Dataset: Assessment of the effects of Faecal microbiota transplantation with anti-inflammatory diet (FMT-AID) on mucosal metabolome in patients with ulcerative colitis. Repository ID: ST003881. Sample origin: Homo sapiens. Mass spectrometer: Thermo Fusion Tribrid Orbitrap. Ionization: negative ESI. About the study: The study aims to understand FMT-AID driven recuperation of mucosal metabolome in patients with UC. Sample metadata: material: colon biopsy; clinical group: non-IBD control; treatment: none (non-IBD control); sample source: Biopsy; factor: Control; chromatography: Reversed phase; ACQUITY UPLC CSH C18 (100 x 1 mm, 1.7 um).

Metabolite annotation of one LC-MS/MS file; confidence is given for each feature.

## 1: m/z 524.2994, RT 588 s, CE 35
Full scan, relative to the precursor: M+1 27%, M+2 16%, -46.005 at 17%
strong (>30%): 78.9587 [O3P-] 152.9955 [C3H6O5P-]
medium (5-30%): 437.2670 [C21H42O7P- (C3H5NO2 lost)] 524.3007 [C24H47NO9P- precursor]
weak (<5%): 96.9693 171.0061 [C3H8O6P-] 283.2643 [C18H35O2-] 327.2326
Interpretation: LPS 18:0, C24H48NO9P, [M-H]- (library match).

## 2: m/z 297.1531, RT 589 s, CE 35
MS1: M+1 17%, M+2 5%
strong (>30%): 183.0118 [C8H7O3S- (C8H18 lost)] 297.1527 [C16H25O3S- precursor]
medium (5-30%): 184.0196 [C8H8O3S-•] 283.2638
weak (<5%): 79.9569 96.9598 170.0038 197.0275 198.0358
Interpretation: Ion C16H25O3S-, likely [M-H]- of C16H26O3S; structure open. Confidence 0.99.
Chance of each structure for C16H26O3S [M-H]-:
- 0.19 4-decan-3-ylbenzenesulfonic acid, CCCCCCCC(CC)c1ccc(S(=O)(=O)O)cc1
- 0.07 4-decan-2-ylbenzenesulfonic acid, CCCCCCCCC(C)c1ccc(S(=O)(=O)O)cc1
- 0.05 4-decylbenzenesulfonic acid, CCCCCCCCCCc1ccc(S(=O)(=O)O)cc1
- 0.04 4-decan-5-ylbenzenesulfonic acid, CCCCCC(CCCC)c1ccc(S(=O)(=O)O)cc1
- 0.04 C10-LAS, CCCCCCC(CCC)c1ccc(S(=O)(=O)O)cc1
- 0.61 none of these

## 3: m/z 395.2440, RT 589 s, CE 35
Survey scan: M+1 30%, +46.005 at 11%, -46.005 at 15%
strong (>30%): 59.0135 [C2H3O2-]
medium (5-30%): 69.0343 [C4H5O-] 78.9587 96.9599 135.0660 [C5H11O4-] 247.0256 277.1805 [C17H25O3- (C5H10O3 lost)] 279.1880 376.3949 395.2425 [C22H35O6- precursor]
Interpretation: The ion is C22H35O6-. Confidence 0.97.
